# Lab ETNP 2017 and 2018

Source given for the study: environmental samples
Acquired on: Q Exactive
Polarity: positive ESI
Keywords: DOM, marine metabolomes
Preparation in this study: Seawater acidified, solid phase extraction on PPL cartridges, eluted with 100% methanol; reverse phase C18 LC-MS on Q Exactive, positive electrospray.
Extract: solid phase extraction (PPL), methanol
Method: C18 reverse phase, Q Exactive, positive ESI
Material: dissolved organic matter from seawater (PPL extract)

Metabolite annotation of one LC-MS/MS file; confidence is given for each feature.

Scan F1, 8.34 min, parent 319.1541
pico m/z 119.0856, int. 22 "C9H11+"; pico m/z 145.1014, int. 27 "C11H13+"; pico m/z 157.1011, int. 31 "C12H13+"; pico m/z 171.1169, int. 36 "C13H15+"; pico m/z 185.0963, int. 23 "C13H13O+"; pico m/z 185.1324, int. 35 "C14H17+"; pico m/z 199.1117, int. 46 "C14H15O+"; pico m/z 213.1275, int. 44 "C15H17O+"; pico m/z 227.1064, int. 34 "C15H15O2+"; pico m/z 241.1223, int. 49 "C16H17O2+"; pico m/z 259.1325, int. 40 "C16H19O3+"; pico m/z 273.1491, int. 26 "C17H21O3+"; pico m/z 273.1836, int. 25; pico m/z 287.1276, int. 100 "C17H19O4+"; pico m/z 301.1430, int. 26 "C18H21O4+"; pico m/z 301.1795, int. 46; pico m/z 305.1377, int. 35 "C17H21O5+"; pico m/z 319.1533, int. 80 "precursor"
Interpretation: The ion is C18H23O5+.

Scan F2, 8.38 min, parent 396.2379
pico m/z 223.1485, int. 17; pico m/z 269.1541, int. 17 "C18H21O2+"; pico m/z 283.1692, int. 33 "C19H23O2+"; pico m/z 287.1636, int. 25 "C18H23O3+"; pico m/z 297.1844, int. 20 "C20H25O2+"; pico m/z 301.1430, int. 24 "C18H21O4+"; pico m/z 301.1794, int. 37 "C19H25O3+"; pico m/z 311.1636, int. 23 "C20H23O3+"; pico m/z 315.1955, int. 22 "C20H27O3+"; pico m/z 319.1537, int. 20 "C18H23O5+"; pico m/z 329.1742, int. 51 "C20H25O4+"; pico m/z 333.1694, int. 20 "C19H25O5+"; pico m/z 343.1905, int. 42 "C21H27O4+"; pico m/z 347.1484, int. 20; pico m/z 361.1630, int. 23; pico m/z 361.2012, int. 100 "C21H29O5+"; pico m/z 379.1717, int. 35; pico m/z 379.2179, int. 18
Interpretation: Likely formula C21H30O6 ([M+NH4]+, ion C21H34NO6+).

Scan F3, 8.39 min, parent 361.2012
pico m/z 109.0646, int. 40 "C7H9O+"; pico m/z 157.1015, int. 38 "C12H13+"; pico m/z 192.0871, int. 44; pico m/z 213.1275, int. 40 "C15H17O+"; pico m/z 223.1486, int. 39 "C17H19+"; pico m/z 241.1230, int. 46 "C16H17O2+"; pico m/z 255.1384, int. 47 "C17H19O2+"; pico m/z 269.1185, int. 38; pico m/z 283.1328, int. 52 "C18H19O3+"; pico m/z 283.1687, int. 73 "C19H23O2+"; pico m/z 287.1642, int. 41 "C18H23O3+"; pico m/z 301.1432, int. 49 "C18H21O4+"; pico m/z 301.1791, int. 44 "C19H25O3+"; pico m/z 311.1638, int. 43 "C20H23O3+"; pico m/z 329.1742, int. 47 "C20H25O4+"; pico m/z 343.1524, int. 46; pico m/z 343.1908, int. 74 "C21H27O4+"; pico m/z 361.2013, int. 100 "precursor"
Interpretation: The ion is C21H29O5+.

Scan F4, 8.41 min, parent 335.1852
pico m/z 171.1169, int. 38 "C13H15+"; pico m/z 173.0965, int. 37 "C12H13O+"; pico m/z 173.1326, int. 33 "C13H17+"; pico m/z 187.1116, int. 39 "C13H15O+"; pico m/z 197.0960, int. 33; pico m/z 201.0909, int. 33 "C13H13O2+"; pico m/z 215.1068, int. 31 "C14H15O2+"; pico m/z 215.1433, int. 34 "C15H19O+"; pico m/z 243.1380, int. 41 "C16H19O2+"; pico m/z 257.1177, int. 33 "C16H17O3+"; pico m/z 257.1536, int. 52 "C17H21O2+"; pico m/z 271.1690, int. 51 "C18H23O2+"; pico m/z 275.1637, int. 32 "C17H23O3+"; pico m/z 285.1480, int. 41 "C18H21O3+"; pico m/z 289.1794, int. 47 "C18H25O3+"; pico m/z 303.1591, int. 36 "C18H23O4+"; pico m/z 317.1743, int. 62 "C19H25O4+"; pico m/z 335.1852, int. 100 "precursor"
Interpretation: The ion is C19H27O5+.

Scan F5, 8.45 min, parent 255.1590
pico m/z 95.0855, int. 5 "C7H11+"; pico m/z 109.1012, int. 16 "C8H13+"; pico m/z 111.0804, int. 3; pico m/z 125.0960, int. 4; pico m/z 135.0803, int. 4; pico m/z 137.0961, int. 6 "C9H13O+"; pico m/z 139.0753, int. 12 "C8H11O2+"; pico m/z 141.0004, int. 5; pico m/z 149.1325, int. 11 "C11H17+"; pico m/z 151.1481, int. 11 "C11H19+"; pico m/z 153.0909, int. 3; pico m/z 158.0271, int. 5; pico m/z 167.1430, int. 8 "C11H19O+"; pico m/z 175.1481, int. 2; pico m/z 191.1430, int. 4; pico m/z 193.1588, int. 3; pico m/z 195.1379, int. 100 "C12H19O2+"; pico m/z 255.1592, int. 9 "precursor"
Interpretation: The ion is C14H23O4+.

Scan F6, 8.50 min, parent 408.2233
pico m/z 83.0492, int. 4; pico m/z 97.0649, int. 2; pico m/z 99.0804, int. 2; pico m/z 111.0441, int. 19 "C6H7O2+"; pico m/z 115.0754, int. 12 "C6H11O2+"; pico m/z 129.0546, int. 8 "C6H9O3+"; pico m/z 143.0703, int. 11 "C7H11O3+"; pico m/z 155.0703, int. 24 "C8H11O3+"; pico m/z 161.0809, int. 12 "C7H13O4+"; pico m/z 187.0965, int. 100 "C9H15O4+"; pico m/z 217.1070, int. 4 "C10H17O5+"; pico m/z 249.1331, int. 5 "C11H21O6+"; pico m/z 359.1790, int. 1; pico m/z 373.1578, int. 1; pico m/z 373.2068, int. 1
Interpretation: Likely formula C18H30O9 ([M+NH4]+, ion C18H34NO9+). Likely class: Carboxylic acids and derivatives.
Candidates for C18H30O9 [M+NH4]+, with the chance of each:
  COC(=O)CCCCC(=O)OCCOCCOC(=O)CCCCC(=O)OC (in silico) (0.16)
  CCCC(C(=O)OC)C(=O)OCCOCCOC(=O)C(CCC)C(=O)OC (0.05)
  COC(=O)C(C(=O)OCCOCCOC(=O)C(C(=O)OC)C(C)C)C(C)C (0.05)
  other (0.74)

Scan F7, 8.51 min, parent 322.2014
pico m/z 83.0492, int. 5; pico m/z 105.0698, int. 2 "C8H9+"; pico m/z 107.0857, int. 2 "C8H11+"; pico m/z 119.0855, int. 7 "C9H11+"; pico m/z 161.0960, int. 2 "C11H13O+"; pico m/z 171.1170, int. 2 "C13H15+"; pico m/z 173.0962, int. 3; pico m/z 187.1115, int. 8 "C13H15O+"; pico m/z 189.1273, int. 5 "C13H17O+"; pico m/z 199.1481, int. 2 "C15H19+"; pico m/z 205.1225, int. 2; pico m/z 227.1432, int. 7 "C16H19O+"; pico m/z 241.1588, int. 6 "C17H21O+"; pico m/z 259.1698, int. 3 "C17H23O2+"; pico m/z 269.1535, int. 6 "C18H21O2+"; pico m/z 287.1639, int. 100 "C18H23O3+"; pico m/z 305.1741, int. 28 "C18H25O4+"; pico m/z 322.2021, int. 14 "precursor"
Interpretation: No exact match. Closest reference: Psilostachyin B, C=C1C(=O)OC2C1CCC(C)=C1CCC(=O)OC12C ([M+NH4]+ 280.1543), shifted by +42.0470 (+C3H6). (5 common, 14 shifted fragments) That gives C18H24O4 ([M+NH4]+). Treat the relationship as a lead only.

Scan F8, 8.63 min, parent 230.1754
pico m/z 81.0697, int. 3; pico m/z 87.0806, int. 2; pico m/z 97.0649, int. 8 "C6H9O+"; pico m/z 99.0806, int. 20 "C6H11O+"; pico m/z 109.0650, int. 7 "C7H9O+"; pico m/z 111.0805, int. 6 "C7H11O+"; pico m/z 115.0754, int. 6 "C6H11O2+"; pico m/z 125.1325, int. 2; pico m/z 127.0754, int. 8 "C7H11O2+"; pico m/z 129.0912, int. 10 "C7H13O2+"; pico m/z 134.1051, int. 1; pico m/z 139.0755, int. 2; pico m/z 141.0910, int. 100 "C8H13O2+"; pico m/z 145.0859, int. 1; pico m/z 153.1281, int. 4; pico m/z 157.0863, int. 2; pico m/z 195.1386, int. 5 "C12H19O2+"; pico m/z 213.1486, int. 96 "C12H21O3+"
Interpretation: Likely formula C12H20O3 ([M+NH4]+, ion C12H24NO3+).

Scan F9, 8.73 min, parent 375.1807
pico m/z 107.0855, int. 17 "C8H11+"; pico m/z 119.0855, int. 17 "C9H11+"; pico m/z 133.1012, int. 17 "C10H13+"; pico m/z 171.1172, int. 18 "C13H15+"; pico m/z 209.1326, int. 19 "C16H17+"; pico m/z 213.0546, int. 20 "C13H9O3+"; pico m/z 255.1381, int. 23 "C17H19O2+"; pico m/z 269.1534, int. 26 "C18H21O2+"; pico m/z 283.1331, int. 26 "C18H19O3+"; pico m/z 283.1690, int. 18 "C19H23O2+"; pico m/z 297.1486, int. 26 "C19H21O3+"; pico m/z 315.1586, int. 19 "C19H23O4+"; pico m/z 325.1436, int. 63 "C20H21O4+"; pico m/z 343.1537, int. 25 "C20H23O5+"; pico m/z 343.1922, int. 16; pico m/z 357.1736, int. 23; pico m/z 357.2046, int. 26; pico m/z 375.1789, int. 100 "precursor"
Interpretation: The ion is C21H27O6+.

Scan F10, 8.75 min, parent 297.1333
pico m/z 99.0805, int. 25 "C6H11O+"; pico m/z 121.0647, int. 6 "C8H9O+"; pico m/z 145.0648, int. 10 "C10H9O+"; pico m/z 159.0806, int. 9 "C11H11O+"; pico m/z 161.0961, int. 16 "C11H13O+"; pico m/z 173.0599, int. 97; pico m/z 177.0547, int. 11 "C10H9O3+"; pico m/z 177.0910, int. 11 "C11H13O2+"; pico m/z 187.0755, int. 7 "C12H11O2+"; pico m/z 188.0835, int. 19 "C12H12O2+•"; pico m/z 189.0911, int. 27 "C12H13O2+"; pico m/z 197.0809, int. 5 "C10H13O4+"; pico m/z 205.0861, int. 69 "C12H13O3+"; pico m/z 206.0941, int. 10 "C12H14O3+•"; pico m/z 209.0808, int. 17 "C11H13O4+"; pico m/z 221.1174, int. 47 "C13H17O3+"; pico m/z 237.1121, int. 100 "C13H17O4+"; pico m/z 265.1061, int. 19 "C14H17O5+"
Interpretation: Likely formula C15H20O6 ([M+H]+, ion C15H21O6+).

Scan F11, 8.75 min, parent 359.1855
pico m/z 119.0857, int. 13 "C9H11+"; pico m/z 171.1171, int. 12 "C13H15+"; pico m/z 197.1326, int. 11 "C15H17+"; pico m/z 211.1121, int. 11 "C15H15O+"; pico m/z 225.1279, int. 12 "C16H17O+"; pico m/z 235.1480, int. 10 "C18H19+"; pico m/z 239.1432, int. 11 "C17H19O+"; pico m/z 253.1591, int. 12 "C18H21O+"; pico m/z 267.1377, int. 11 "C18H19O2+"; pico m/z 271.1695, int. 11 "C18H23O2+"; pico m/z 281.1525, int. 16 "C19H21O2+"; pico m/z 295.1689, int. 11 "C20H23O2+"; pico m/z 299.1631, int. 20 "C19H23O3+"; pico m/z 313.1810, int. 11 "C20H25O3+"; pico m/z 327.1592, int. 11 "C20H23O4+"; pico m/z 341.1747, int. 26 "C21H25O4+"; pico m/z 341.2127, int. 11; pico m/z 359.1844, int. 100 "precursor"
Interpretation: The ion is C21H27O5+.

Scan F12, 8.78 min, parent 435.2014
pico m/z 81.0700, int. 14 "C6H9+"; pico m/z 85.0648, int. 13 "C5H9O+"; pico m/z 119.0860, int. 13 "C9H11+"; pico m/z 121.1014, int. 13 "C9H13+"; pico m/z 123.0806, int. 14 "C8H11O+"; pico m/z 133.1013, int. 15 "C10H13+"; pico m/z 145.1014, int. 17 "C11H13+"; pico m/z 157.1016, int. 13 "C12H13+"; pico m/z 161.0961, int. 12 "C11H13O+"; pico m/z 171.1172, int. 13 "C13H15+"; pico m/z 177.0902, int. 13 "C11H13O2+"; pico m/z 235.0963, int. 25 "C13H15O4+"; pico m/z 255.1391, int. 13 "C17H19O2+"; pico m/z 311.1634, int. 17 "C20H23O3+"; pico m/z 339.1965, int. 13 "C22H27O3+"; pico m/z 385.2022, int. 13; pico m/z 403.1743, int. 16 "C22H27O7+"; pico m/z 435.2009, int. 100 "precursor"
Interpretation: Ion formula probably C23H31O8+.

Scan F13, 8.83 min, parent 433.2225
pico m/z 93.0700, int. 30 "C7H9+"; pico m/z 95.0857, int. 28 "C7H11+"; pico m/z 107.0855, int. 33 "C8H11+"; pico m/z 133.1012, int. 33 "C10H13+"; pico m/z 135.0804, int. 27 "C9H11O+"; pico m/z 145.1012, int. 17 "C11H13+"; pico m/z 157.1015, int. 29 "C12H13+"; pico m/z 159.1170, int. 31 "C12H15+"; pico m/z 173.0958, int. 26 "C12H13O+"; pico m/z 199.1117, int. 17 "C14H15O+"; pico m/z 295.1693, int. 18 "C20H23O2+"; pico m/z 323.1638, int. 27 "C21H23O3+"; pico m/z 341.1764, int. 28 "C21H25O4+"; pico m/z 369.2073, int. 27 "C23H29O4+"; pico m/z 383.1857, int. 34 "C23H27O5+"; pico m/z 401.1979, int. 30 "C23H29O6+"; pico m/z 415.2127, int. 37 "C24H31O6+"; pico m/z 433.2267, int. 100 "precursor"
Interpretation: Likely formula C24H32O7 ([M+H]+, ion C24H33O7+).

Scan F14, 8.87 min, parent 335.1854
pico m/z 133.1008, int. 33 "C10H13+"; pico m/z 159.1173, int. 29 "C12H15+"; pico m/z 197.1331, int. 26 "C15H17+"; pico m/z 201.1642, int. 26 "C15H21+"; pico m/z 211.1476, int. 29 "C16H19+"; pico m/z 215.1068, int. 27 "C14H15O2+"; pico m/z 217.1217, int. 25 "C14H17O2+"; pico m/z 229.1585, int. 33 "C16H21O+"; pico m/z 243.1383, int. 31 "C16H19O2+"; pico m/z 257.1534, int. 100 "C17H21O2+"; pico m/z 259.1700, int. 26 "C17H23O2+"; pico m/z 271.1689, int. 28 "C18H23O2+"; pico m/z 275.1641, int. 38 "C17H23O3+"; pico m/z 285.1480, int. 44 "C18H21O3+"; pico m/z 289.1797, int. 50 "C18H25O3+"; pico m/z 303.1588, int. 45 "C18H23O4+"; pico m/z 317.1747, int. 52 "C19H25O4+"; pico m/z 335.1854, int. 67 "precursor"
Interpretation: The ion is C19H27O5+.

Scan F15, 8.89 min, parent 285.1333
pico m/z 99.0805, int. 56 "C6H11O+"; pico m/z 119.0856, int. 27 "C9H11+"; pico m/z 121.1012, int. 63 "C9H13+"; pico m/z 127.0754, int. 60 "C7H11O2+"; pico m/z 137.0962, int. 20 "C9H13O+"; pico m/z 139.0754, int. 32 "C8H11O2+"; pico m/z 141.0546, int. 100 "C7H9O3+"; pico m/z 153.1274, int. 41 "C10H17O+"; pico m/z 165.0909, int. 19 "C10H13O2+"; pico m/z 169.0496, int. 35 "C8H9O4+"; pico m/z 179.1067, int. 63 "C11H15O2+"; pico m/z 181.1224, int. 61 "C11H17O2+"; pico m/z 187.0602, int. 36 "C8H11O5+"; pico m/z 197.1171, int. 26 "C11H17O3+"; pico m/z 225.1113, int. 32 "C12H17O4+"; pico m/z 240.2323, int. 18; pico m/z 267.1199, int. 20; pico m/z 285.1307, int. 40 "precursor"
Interpretation: The ion is C14H21O6+.

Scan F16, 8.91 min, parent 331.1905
pico m/z 107.0855, int. 16 "C8H11+"; pico m/z 119.0856, int. 14 "C9H11+"; pico m/z 157.1015, int. 14 "C12H13+"; pico m/z 171.1169, int. 18 "C13H15+"; pico m/z 183.1169, int. 17 "C14H15+"; pico m/z 211.1119, int. 21 "C15H15O+"; pico m/z 211.1487, int. 16 "C16H19+"; pico m/z 225.1281, int. 19 "C16H17O+"; pico m/z 229.1225, int. 16 "C15H17O2+"; pico m/z 253.1583, int. 20 "C18H21O+"; pico m/z 257.1534, int. 17 "C17H21O2+"; pico m/z 267.1745, int. 14 "C19H23O+"; pico m/z 271.1331, int. 21 "C17H19O3+"; pico m/z 271.1684, int. 23 "C18H23O2+"; pico m/z 285.1848, int. 26 "C19H25O2+"; pico m/z 313.1431, int. 17; pico m/z 313.1794, int. 53 "C20H25O3+"; pico m/z 331.1902, int. 100 "precursor"
Interpretation: The ion is C20H27O4+.

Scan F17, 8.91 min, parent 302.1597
pico m/z 99.0805, int. 12 "C6H11O+"; pico m/z 119.0856, int. 3; pico m/z 121.1013, int. 7 "C9H13+"; pico m/z 127.0754, int. 16 "C7H11O2+"; pico m/z 139.0754, int. 6 "C8H11O2+"; pico m/z 141.0547, int. 15 "C7H9O3+"; pico m/z 153.1276, int. 8 "C10H17O+"; pico m/z 169.0499, int. 6 "C8H9O4+"; pico m/z 179.1069, int. 14 "C11H15O2+"; pico m/z 181.1224, int. 18 "C11H17O2+"; pico m/z 187.0603, int. 11 "C8H11O5+"; pico m/z 197.1173, int. 9 "C11H17O3+"; pico m/z 207.1019, int. 3; pico m/z 225.1123, int. 8 "C12H17O4+"; pico m/z 239.1274, int. 3; pico m/z 267.1228, int. 13 "C14H19O5+"; pico m/z 285.1332, int. 100 "C14H21O6+"; pico m/z 302.1581, int. 5 "precursor"
Interpretation: Likely formula C14H20O6 ([M+NH4]+, ion C14H24NO6+).

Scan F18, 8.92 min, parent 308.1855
pico m/z 99.0806, int. 26 "C6H11O+"; pico m/z 151.0757, int. 12 "C9H11O2+"; pico m/z 161.0599, int. 23 "C10H9O2+"; pico m/z 185.0597, int. 8; pico m/z 189.0912, int. 5 "C12H13O2+"; pico m/z 193.0861, int. 93 "C11H13O3+"; pico m/z 201.1273, int. 8 "C14H17O+"; pico m/z 203.0703, int. 8; pico m/z 213.1277, int. 7 "C15H17O+"; pico m/z 226.0469, int. 17; pico m/z 231.1384, int. 8 "C15H19O2+"; pico m/z 244.0576, int. 6; pico m/z 252.0263, int. 8; pico m/z 270.0371, int. 15; pico m/z 273.1486, int. 15 "C17H21O3+"; pico m/z 273.1844, int. 7; pico m/z 291.1591, int. 100 "C17H23O4+"; pico m/z 308.1880, int. 9 "precursor"
Interpretation: Likely formula C17H22O4 ([M+NH4]+, ion C17H26NO4+).

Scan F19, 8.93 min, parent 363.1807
pico m/z 119.0857, int. 27 "C9H11+"; pico m/z 123.0807, int. 26 "C8H11O+"; pico m/z 159.1171, int. 25 "C12H15+"; pico m/z 197.1323, int. 25 "C15H17+"; pico m/z 211.1124, int. 25 "C15H15O+"; pico m/z 215.1438, int. 25 "C15H19O+"; pico m/z 225.1275, int. 30 "C16H17O+"; pico m/z 243.1384, int. 39 "C16H19O2+"; pico m/z 253.1224, int. 26 "C17H17O2+"; pico m/z 257.1537, int. 31 "C17H21O2+"; pico m/z 271.1340, int. 26 "C17H19O3+"; pico m/z 285.1483, int. 43 "C18H21O3+"; pico m/z 285.1837, int. 29 "C19H25O2+"; pico m/z 303.1602, int. 31 "C18H23O4+"; pico m/z 313.1431, int. 28 "C19H21O4+"; pico m/z 345.1693, int. 39 "C20H25O5+"; pico m/z 345.2061, int. 31; pico m/z 363.1793, int. 100 "precursor"
Interpretation: Likely formula C20H26O6 ([M+H]+, ion C20H27O6+).

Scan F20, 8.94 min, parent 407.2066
pico m/z 81.0701, int. 100 "C6H9+"; pico m/z 105.0700, int. 17 "C8H9+"; pico m/z 109.0650, int. 17 "C7H9O+"; pico m/z 119.0854, int. 22 "C9H11+"; pico m/z 133.1013, int. 30 "C10H13+"; pico m/z 157.1018, int. 17 "C12H13+"; pico m/z 171.1171, int. 20 "C13H15+"; pico m/z 175.1119, int. 37 "C12H15O+"; pico m/z 189.0910, int. 21 "C12H13O2+"; pico m/z 199.1116, int. 21 "C14H15O+"; pico m/z 269.1535, int. 20 "C18H21O2+"; pico m/z 297.1483, int. 22 "C19H21O3+"; pico m/z 311.1635, int. 23 "C20H23O3+"; pico m/z 315.1588, int. 18 "C19H23O4+"; pico m/z 329.1746, int. 25 "C20H25O4+"; pico m/z 357.1704, int. 22 "C21H25O5+"; pico m/z 375.1809, int. 23 "C21H27O6+"; pico m/z 389.1964, int. 21 "C22H29O6+"
Interpretation: Likely formula C22H30O7 ([M+H]+, ion C22H31O7+).

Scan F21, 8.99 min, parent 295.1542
pico m/z 133.1013, int. 5 "C10H13+"; pico m/z 157.1013, int. 10 "C12H13+"; pico m/z 159.1172, int. 7 "C12H15+"; pico m/z 174.1041, int. 8; pico m/z 175.1118, int. 13 "C12H15O+"; pico m/z 189.1276, int. 25 "C13H17O+"; pico m/z 193.1224, int. 16 "C12H17O2+"; pico m/z 197.0810, int. 11 "C10H13O4+"; pico m/z 202.0985, int. 7; pico m/z 203.1066, int. 12 "C13H15O2+"; pico m/z 217.1228, int. 31 "C14H17O2+"; pico m/z 231.1019, int. 5 "C14H15O3+"; pico m/z 235.1331, int. 62 "C14H19O3+"; pico m/z 245.1170, int. 8 "C15H17O3+"; pico m/z 249.1486, int. 100 "C15H21O3+"; pico m/z 263.1278, int. 54 "C15H19O4+"; pico m/z 277.1438, int. 18 "C16H21O4+"; pico m/z 295.1545, int. 32 "precursor"
Interpretation: Likely formula C16H22O5 ([M+H]+, ion C16H23O5+).

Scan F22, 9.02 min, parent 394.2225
pico m/z 239.1438, int. 24; pico m/z 257.1538, int. 21 "C17H21O2+"; pico m/z 267.1377, int. 25 "C18H19O2+"; pico m/z 271.1696, int. 36 "C18H23O2+"; pico m/z 281.1537, int. 28 "C19H21O2+"; pico m/z 285.1494, int. 27 "C18H21O3+"; pico m/z 299.1636, int. 91 "C19H23O3+"; pico m/z 309.1494, int. 21 "C20H21O3+"; pico m/z 313.1805, int. 37 "C20H25O3+"; pico m/z 317.1752, int. 36 "C19H25O4+"; pico m/z 327.1586, int. 57 "C20H23O4+"; pico m/z 331.1903, int. 51 "C20H27O4+"; pico m/z 341.1746, int. 31 "C21H25O4+"; pico m/z 345.1330, int. 16; pico m/z 345.1701, int. 56 "C20H25O5+"; pico m/z 359.1854, int. 87 "C21H27O5+"; pico m/z 377.1601, int. 13; pico m/z 377.1978, int. 100 "C21H29O6+"
Interpretation: Likely formula C21H28O6 ([M+NH4]+, ion C21H32NO6+).

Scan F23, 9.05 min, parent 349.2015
pico m/z 119.0855, int. 50 "C9H11+"; pico m/z 157.1012, int. 42 "C12H13+"; pico m/z 171.1165, int. 51 "C13H15+"; pico m/z 183.1164, int. 50 "C14H15+"; pico m/z 197.1325, int. 100 "C15H17+"; pico m/z 211.1482, int. 58 "C16H19+"; pico m/z 215.1433, int. 41 "C15H19O+"; pico m/z 229.1222, int. 51 "C15H17O2+"; pico m/z 239.1425, int. 53 "C17H19O+"; pico m/z 243.1375, int. 56 "C16H19O2+"; pico m/z 257.1536, int. 94 "C17H21O2+"; pico m/z 267.1383, int. 49 "C18H19O2+"; pico m/z 271.1691, int. 99 "C18H23O2+"; pico m/z 289.1804, int. 52 "C18H25O3+"; pico m/z 299.1640, int. 89 "C19H23O3+"; pico m/z 317.1747, int. 62 "C19H25O4+"; pico m/z 331.1902, int. 64 "C20H27O4+"; pico m/z 349.2010, int. 73 "precursor"
Interpretation: The ion is C20H29O5+.

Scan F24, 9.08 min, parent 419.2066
pico m/z 95.0857, int. 14 "C7H11+"; pico m/z 107.0857, int. 14 "C8H11+"; pico m/z 109.0648, int. 18 "C7H9O+"; pico m/z 109.1011, int. 14 "C8H13+"; pico m/z 119.0856, int. 17 "C9H11+"; pico m/z 133.1011, int. 15 "C10H13+"; pico m/z 135.0806, int. 14 "C9H11O+"; pico m/z 145.1012, int. 14 "C11H13+"; pico m/z 157.1012, int. 12 "C12H13+"; pico m/z 211.1120, int. 19 "C15H15O+"; pico m/z 237.1112, int. 13 "C13H17O4+"; pico m/z 267.1380, int. 15 "C18H19O2+"; pico m/z 281.1526, int. 13 "C19H21O2+"; pico m/z 313.1785, int. 13 "C20H25O3+"; pico m/z 341.1751, int. 17 "C21H25O4+"; pico m/z 387.1790, int. 18 "C22H27O6+"; pico m/z 401.2364, int. 10; pico m/z 419.2090, int. 100 "precursor"
Interpretation: The ion is C23H31O7+.

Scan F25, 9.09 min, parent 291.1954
pico m/z 107.0855, int. 5 "C8H11+"; pico m/z 119.0857, int. 6 "C9H11+"; pico m/z 133.1013, int. 8 "C10H13+"; pico m/z 161.1326, int. 5 "C12H17+"; pico m/z 171.1170, int. 8 "C13H15+"; pico m/z 175.1119, int. 13 "C12H15O+"; pico m/z 189.1276, int. 4 "C13H17O+"; pico m/z 203.1433, int. 11 "C14H19O+"; pico m/z 211.1482, int. 7 "C16H19+"; pico m/z 213.1638, int. 11 "C16H21+"; pico m/z 215.1433, int. 5 "C15H19O+"; pico m/z 227.1794, int. 4 "C17H23+"; pico m/z 229.1590, int. 13 "C16H21O+"; pico m/z 231.1397, int. 6; pico m/z 231.1745, int. 30 "C16H23O+"; pico m/z 255.1745, int. 14 "C18H23O+"; pico m/z 273.1848, int. 100 "C18H25O2+"; pico m/z 291.1951, int. 39 "precursor"
Interpretation: Likely formula C18H26O3 ([M+H]+, ion C18H27O3+).

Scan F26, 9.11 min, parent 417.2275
pico m/z 81.0699, int. 44 "C6H9+"; pico m/z 85.0649, int. 44 "C5H9O+"; pico m/z 107.0855, int. 90 "C8H11+"; pico m/z 109.0641, int. 62 "C7H9O+"; pico m/z 121.1015, int. 45 "C9H13+"; pico m/z 133.1012, int. 45 "C10H13+"; pico m/z 135.0803, int. 81 "C9H11O+"; pico m/z 145.1015, int. 80 "C11H13+"; pico m/z 147.1170, int. 46 "C11H15+"; pico m/z 157.1007, int. 61 "C12H13+"; pico m/z 161.0964, int. 45 "C11H13O+"; pico m/z 223.1492, int. 66 "C17H19+"; pico m/z 297.1483, int. 47 "C19H21O3+"; pico m/z 311.1628, int. 44 "C20H23O3+"; pico m/z 321.1843, int. 84 "C22H25O2+"; pico m/z 325.1797, int. 72 "C21H25O3+"; pico m/z 339.1602, int. 66 "C21H23O4+"; pico m/z 339.1972, int. 100 "C22H27O3+"
Interpretation: The ion is C24H33O6+.

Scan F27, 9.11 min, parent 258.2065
pico m/z 81.0700, int. 9 "C6H9+"; pico m/z 83.0856, int. 7 "C6H11+"; pico m/z 93.0699, int. 3; pico m/z 95.0855, int. 7 "C7H11+"; pico m/z 97.0648, int. 3; pico m/z 97.1012, int. 5 "C7H13+"; pico m/z 107.0855, int. 7 "C8H11+"; pico m/z 111.0804, int. 2; pico m/z 121.1011, int. 6 "C9H13+"; pico m/z 163.1481, int. 21 "C12H19+"; pico m/z 173.1325, int. 8 "C13H17+"; pico m/z 180.1747, int. 23 "C12H22N+"; pico m/z 181.1586, int. 10 "C12H21O+"; pico m/z 191.1430, int. 2; pico m/z 198.1852, int. 4 "C12H24NO+"; pico m/z 208.1694, int. 7 "C13H22NO+"; pico m/z 226.1802, int. 100 "C13H24NO2+"; pico m/z 258.2059, int. 3 "precursor"
Interpretation: Likely formula C14H27NO3 ([M+H]+, ion C14H28NO3+). Likely class: Fatty Acyls.
Candidates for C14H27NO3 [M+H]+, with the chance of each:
  COC(=O)CCCCCCCCCCCC(N)=O (in silico) (0.09)
  14-amino-14-oxotetradecanoic acid, NC(=O)CCCCCCCCCCCCC(=O)O (in silico) (0.03)
  other (0.88)

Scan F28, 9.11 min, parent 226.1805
pico m/z 79.0545, int. 6 "C6H7+"; pico m/z 81.0701, int. 23 "C6H9+"; pico m/z 83.0857, int. 19 "C6H11+"; pico m/z 93.0700, int. 9 "C7H9+"; pico m/z 95.0856, int. 20 "C7H11+"; pico m/z 97.0649, int. 6 "C6H9O+"; pico m/z 97.1013, int. 14 "C7H13+"; pico m/z 107.0856, int. 18 "C8H11+"; pico m/z 111.0805, int. 7 "C7H11O+"; pico m/z 121.1013, int. 15 "C9H13+"; pico m/z 124.1121, int. 7 "C8H14N+"; pico m/z 163.1483, int. 33 "C12H19+"; pico m/z 173.1327, int. 9 "C13H17+"; pico m/z 180.1748, int. 74 "C12H22N+"; pico m/z 181.1589, int. 10 "C12H21O+"; pico m/z 198.1851, int. 10; pico m/z 208.1697, int. 12 "C13H22NO+"; pico m/z 226.1804, int. 100 "precursor"
Interpretation: Level 3: related to the [M+H-H2O]+ ion of Brassylic acid, O=C(O)CCCCCCCCCCCC(=O)O, with +HN -O (-0.9840 Da). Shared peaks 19, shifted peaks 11. Ion formula C13H24NO2+. Reads as O replaced by NH (such as acid to amide). Treat the relationship as a lead only. May be an in-source fragment of F27.

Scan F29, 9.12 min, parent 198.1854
pico m/z 81.0700, int. 6 "C6H9+"; pico m/z 83.0857, int. 4 "C6H11+"; pico m/z 85.0496, int. 3; pico m/z 91.0543, int. 100 "C7H7+"; pico m/z 107.0861, int. 5 "C8H11+"; pico m/z 126.8442, int. 4; pico m/z 163.1479, int. 19 "C12H19+"; pico m/z 181.1015, int. 6; pico m/z 181.1584, int. 5 "C12H21O+"; pico m/z 194.9132, int. 3; pico m/z 198.1859, int. 24 "precursor"
Interpretation: The ion is C12H24NO+.
